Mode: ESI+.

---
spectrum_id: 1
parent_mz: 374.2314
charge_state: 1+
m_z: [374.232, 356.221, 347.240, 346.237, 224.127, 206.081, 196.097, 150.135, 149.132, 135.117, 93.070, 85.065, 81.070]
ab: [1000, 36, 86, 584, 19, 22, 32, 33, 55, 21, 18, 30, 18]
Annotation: Ion C22H32NO4+, likely [M+H]+ of C22H31NO4; structure open. Elutes at 5.9 min.
Fragment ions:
- 85.065 C5H9O+
- 149.132 C11H17+
- 196.097 C10H14NO3+ (C12H18O lost)
- 346.237 C21H32NO3+ (CO lost)
- 356.221 C22H30NO3+ (H2O lost)
- 374.232 precursor

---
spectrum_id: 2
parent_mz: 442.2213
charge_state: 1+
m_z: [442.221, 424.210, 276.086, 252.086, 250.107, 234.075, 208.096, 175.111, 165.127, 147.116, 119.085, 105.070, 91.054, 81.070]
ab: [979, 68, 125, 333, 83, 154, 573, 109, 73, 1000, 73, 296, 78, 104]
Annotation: Ion formula C25H32NO6+; adduct and structure open. Elutes at 5.9 min.
Fragment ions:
- 81.070 C6H9+
- 91.054 C7H7+
- 105.070 C8H9+
- 119.085 C9H11+
- 147.116 C11H15+
- 165.127 C11H17O+
- 175.111 C12H15O+
- 208.096 C11H14NO3+
- 234.075 C12H12NO4+
- 250.107 C13H16NO4+ (C12H16O2 lost)
- 252.086 C12H14NO5+ (C13H18O lost)
- 276.086 C14H14NO5+ (C11H18O lost)
- 424.210 C25H30NO5+ (H2O lost)
- 442.221 precursor

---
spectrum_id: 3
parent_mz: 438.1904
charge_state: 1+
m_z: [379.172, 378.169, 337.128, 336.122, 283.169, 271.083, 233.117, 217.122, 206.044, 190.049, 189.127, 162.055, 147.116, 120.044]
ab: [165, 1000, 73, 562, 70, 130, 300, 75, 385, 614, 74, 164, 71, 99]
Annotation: Ion C25H28NO6+, likely [M+H]+ of C25H27NO6; structure open. Elutes at 5.9 min.
Fragment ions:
- 120.044 C7H6NO+
- 147.116 C11H15+
- 162.055 C9H8NO2+
- 189.127 C13H17O+
- 190.049 C10H8NO3+
- 206.044 C10H8NO4+
- 217.122 C14H17O2+
- 233.117 C14H17O3+
- 271.083 C15H13NO4+•
- 283.169 C19H23O2+ (C6H5NO4 lost)
- 336.122 C20H18NO4+ (C5H10O2 lost)
- 378.169 C23H24NO4+ (C2H4O2 lost)

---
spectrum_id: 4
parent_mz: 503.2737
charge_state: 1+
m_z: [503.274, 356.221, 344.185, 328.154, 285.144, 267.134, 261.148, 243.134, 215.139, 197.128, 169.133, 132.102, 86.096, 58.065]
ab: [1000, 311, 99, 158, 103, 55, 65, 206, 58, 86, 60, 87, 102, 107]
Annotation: Level 4: C27H38N2O7 | [M+H]+. Elutes at 6.0 min.
Fragment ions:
- 58.065 C3H8N+
- 86.096 C5H12N+
- 132.102 C6H14NO2+
- 169.133 C9H17N2O+
- 197.128 C10H17N2O2+
- 215.139 C10H19N2O3+
- 243.134 C11H19N2O4+
- 261.148 C16H21O3+
- 267.134 C13H19N2O4+
- 285.144 C13H21N2O5+
- 328.154 C19H22NO4+ (C8H17NO3 lost)
- 344.185 C20H26NO4+ (C7H13NO3 lost)
- 356.221 C22H30NO3+ (C5H9NO4 lost)
- 503.274 precursor

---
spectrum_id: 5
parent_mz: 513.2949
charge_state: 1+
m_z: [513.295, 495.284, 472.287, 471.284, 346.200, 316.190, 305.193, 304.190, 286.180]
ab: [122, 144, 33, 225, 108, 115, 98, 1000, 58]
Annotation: Ion formula C29H41N2O6+; adduct and structure open. Elutes at 6.0 min.
Fragment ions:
- 286.180 C18H24NO2+
- 304.190 C18H26NO3+
- 316.190 C19H26NO3+ (C10H15NO3 lost)
- 346.200 C20H28NO4+ (C9H13NO2 lost)
- 471.284 C27H39N2O5+ (C2H2O lost)
- 495.284 C29H39N2O5+ (H2O lost)
- 513.295 precursor

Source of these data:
Organism: Alternaria
MS platform: Q Exactive
Material: fungal culture extract
Time: 3 weeks
Method: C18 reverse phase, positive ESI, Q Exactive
Extract: ethyl acetate
Study: Chemical and Genetic Fungal Diversity
